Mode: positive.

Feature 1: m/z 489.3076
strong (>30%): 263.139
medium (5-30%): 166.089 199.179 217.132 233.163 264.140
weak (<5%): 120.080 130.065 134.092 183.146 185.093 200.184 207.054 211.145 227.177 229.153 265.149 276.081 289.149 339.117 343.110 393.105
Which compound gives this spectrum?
C26H41N4O5+; most likely C26H40N4O5 as [M+H]+. No structure assigned. Class: Polypeptides. (p = 0.93). RT 4.9 min.
Annotated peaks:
- 263.139 = C14H19N2O3+
- 227.177 = C12H23N2O2+
- 217.132 = C13H17N2O+
- 211.145 = C11H19N2O2+
- 185.093 = C8H13N2O3+
- 130.065 = C9H8N+
- 120.080 = C8H10N+
Possible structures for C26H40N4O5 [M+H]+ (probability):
- CCC(C)C(NC(=O)C(N)CC(C)C)C(=O)N1CCCC1C(=O)NC(Cc1ccccc1)C(=O)O (in silico) (0.06)
- CCC(C)C(N)C(=O)NC(C(=O)N1CCCC1C(=O)NC(Cc1ccccc1)C(=O)O)C(C)CC (in silico) (0.04)
- CC(C)CC(N)C(=O)NC(CC(C)C)C(=O)N1CCCC1C(=O)NC(Cc1ccccc1)C(=O)O (in silico) (0.04)
- CCC(C)C(N)C(=O)NC(CC(C)C)C(=O)N1CCCC1C(=O)NC(Cc1ccccc1)C(=O)O (in silico) (0.04)
- other (0.82)

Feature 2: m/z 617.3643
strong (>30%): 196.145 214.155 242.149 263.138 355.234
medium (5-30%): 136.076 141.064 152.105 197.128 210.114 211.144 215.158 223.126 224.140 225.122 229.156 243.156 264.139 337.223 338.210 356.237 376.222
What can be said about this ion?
C31H49N6O7+; most likely C31H48N6O7 as [M+H]+. No structure assigned. Class: Polypeptides. (p = 0.94). RT 5.2 min.
Annotated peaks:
- 355.234 = C17H31N4O4+
- 243.156 = C9H19N6O2+
- 229.156 = C11H21N2O3+
- 224.140 = C11H18N3O2+
- 214.155 = C10H20N3O2+
- 211.144 = C11H19N2O2+
- 210.114 = C11H16NO3+
- 197.128 = C10H17N2O2+
- 196.145 = C10H18N3O+
- 136.076 = C8H10NO+

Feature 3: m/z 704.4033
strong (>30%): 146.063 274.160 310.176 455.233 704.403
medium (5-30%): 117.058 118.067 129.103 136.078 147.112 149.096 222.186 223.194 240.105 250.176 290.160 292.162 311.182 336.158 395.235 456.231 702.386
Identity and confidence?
Formula C45H51F2N3O2 ([M+H]+), rings plus double bonds: 21. No structure assigned. RT 7.0 min.
Annotated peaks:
- 704.403 = C45H52F2N3O2+ (precursor)
- 455.233 = C30H29F2N2+
- 395.235 = C29H31O+
- 336.158 = C22H20F2N+
- 292.162 = C16H20F2N3+
- 147.112 = C6H15N2O2+
- 146.063 = C6H9FNO2+
- 136.078 = C5H11FNO2+
- 129.103 = C6H13N2O+
- 118.067 = C5H9FNO+

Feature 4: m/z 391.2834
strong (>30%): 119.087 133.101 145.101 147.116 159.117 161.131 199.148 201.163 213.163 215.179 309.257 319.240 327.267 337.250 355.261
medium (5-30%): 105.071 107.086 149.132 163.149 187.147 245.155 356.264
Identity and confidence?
C24H38O4, seen as [M+H]+. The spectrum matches 12-Ketolithocholic acid, CC(CCC(=O)O)C1CCC2C3CCC4CC(O)CCC4(C)C3CC(=O)C12C (MSI level 2). Isomers are not excluded. RT 7.6 min.
Annotated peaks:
- 355.261 = C24H35O2+ (2 H2O lost)
- 337.250 = C24H33O+ (3 H2O lost)
- 327.267 = C23H35O+ (CH2O2 + H2O lost)
- 319.240 = C24H31+ (H8O4 lost)
- 309.257 = C23H33+ (CH6O4 lost)
- 245.155 = C16H21O2+
- 215.179 = C16H23+
- 213.163 = C16H21+
- 201.163 = C15H21+
- 199.148 = C15H19+
- 187.147 = C14H19+
- 163.149 = C12H19+
- 159.117 = C12H15+
- 149.132 = C11H17+
- 147.116 = C11H15+
- 145.101 = C11H13+
- 133.101 = C10H13+
- 119.087 = C9H11+
- 107.086 = C8H11+
- 105.071 = C8H9+

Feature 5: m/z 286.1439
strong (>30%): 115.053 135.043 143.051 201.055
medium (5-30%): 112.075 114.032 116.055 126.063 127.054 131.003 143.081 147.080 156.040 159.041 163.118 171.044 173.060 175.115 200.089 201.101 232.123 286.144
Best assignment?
Ion formula C17H20NO3+; adduct and structure open. (p = 1.00). RT 7.6 min.
Annotated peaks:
- 286.144 = C17H20NO3+ (precursor)
- 201.055 = C12H9O3+ (C5H11N lost)
- 173.060 = C11H9O2+
- 171.044 = C11H7O2+
- 147.080 = C10H11O+
- 135.043 = C8H7O2+
- 127.054 = C10H7+
- 115.053 = C9H7+
- 112.075 = C6H10NO+

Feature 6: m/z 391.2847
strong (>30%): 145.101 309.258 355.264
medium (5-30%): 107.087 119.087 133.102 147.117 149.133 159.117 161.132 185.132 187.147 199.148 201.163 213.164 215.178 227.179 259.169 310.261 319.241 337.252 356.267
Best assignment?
[M+H]+ of 12-Ketolithocholic acid (C24H38O4); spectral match. CC(CCC(=O)O)C1CCC2C3CCC4CC(O)CCC4(C)C3CC(=O)C12C Regioisomers cannot be ruled out by MS2. (Steroids and steroid derivatives). RT 7.9 min.
Annotated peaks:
- 355.264 = C24H35O2+ (2 H2O lost)
- 337.252 = C24H33O+ (3 H2O lost)
- 319.241 = C24H31+ (H8O4 lost)
- 309.258 = C23H33+ (CH6O4 lost)
- 259.169 = C17H23O2+
- 227.179 = C17H23+
- 215.178 = C16H23+
- 213.164 = C16H21+
- 201.163 = C15H21+
- 199.148 = C15H19+
- 187.147 = C14H19+
- 185.132 = C14H17+
- 161.132 = C12H17+
- 159.117 = C12H15+
- 149.133 = C11H17+
- 147.117 = C11H15+
- 145.101 = C11H13+
- 133.102 = C10H13+
- 119.087 = C9H11+
- 107.087 = C8H11+

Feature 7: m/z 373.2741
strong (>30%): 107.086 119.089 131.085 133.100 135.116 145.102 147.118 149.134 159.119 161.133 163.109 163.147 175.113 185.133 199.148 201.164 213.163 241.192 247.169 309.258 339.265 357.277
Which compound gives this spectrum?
Ion formula C24H37O3+; adduct and structure open. Class: Steroids and steroid derivatives. (p = 0.99). RT 7.9 min.
Annotated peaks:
- 309.258 = C23H33+ (CH2O2 + H2O lost)
- 247.169 = C16H23O2+
- 213.163 = C16H21+
- 201.164 = C15H21+
- 199.148 = C15H19+
- 185.133 = C14H17+
- 175.113 = C12H15O+
- 163.147 = C12H19+
- 161.133 = C12H17+
- 147.118 = C11H15+
- 145.102 = C11H13+
- 135.116 = C10H15+
- 133.100 = C10H13+
- 131.085 = C10H11+
- 107.086 = C8H11+
Possible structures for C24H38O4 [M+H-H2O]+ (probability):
- 3a,7k-chenodeoxy-cholic-acid, CC(CCC(=O)O)C1CCC2C3C(=O)CC4CC(O)CCC4(C)C3CCC12C (0.05)
- CC(CCC(=O)O)C1CCC2C3CC(=O)C4CC(O)CCC4(C)C3CCC12C (0.04)
- 3beta-Hydroxy-11-oxo-5beta-cholan-24-oic Acid, CC(CCC(=O)O)C1CCC2C3CCC4CC(O)CCC4(C)C3C(=O)CC12C (0.04)
- other (0.87)

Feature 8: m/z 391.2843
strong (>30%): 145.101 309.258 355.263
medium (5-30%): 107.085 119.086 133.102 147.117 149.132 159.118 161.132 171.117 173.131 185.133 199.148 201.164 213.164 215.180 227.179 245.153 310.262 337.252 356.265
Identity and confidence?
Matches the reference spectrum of 12-Ketolithocholic acid. Formula C24H38O4, ion [M+H]+, structure CC(CCC(=O)O)C1CCC2C3CCC4CC(O)CCC4(C)C3CC(=O)C12C. RT 7.9 min.
Annotated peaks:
- 355.263 = C24H35O2+ (2 H2O lost)
- 337.252 = C24H33O+ (3 H2O lost)
- 309.258 = C23H33+ (CH6O4 lost)
- 245.153 = C16H21O2+
- 227.179 = C17H23+
- 215.180 = C16H23+
- 213.164 = C16H21+
- 201.164 = C15H21+
- 199.148 = C15H19+
- 185.133 = C14H17+
- 173.131 = C13H17+
- 171.117 = C13H15+
- 161.132 = C12H17+
- 159.118 = C12H15+
- 149.132 = C11H17+
- 147.117 = C11H15+
- 145.101 = C11H13+
- 133.102 = C10H13+
- 119.086 = C9H11+
- 107.085 = C8H11+

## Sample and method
Species: Homo sapiens
Instrument: maXis
Study design: MS/MS data were collected from human stool samples in a time course study.
Sample metadata: method: maXis instrument, MS/MS; material: stool
Title: Human Stool Study from Human Stool
MassIVE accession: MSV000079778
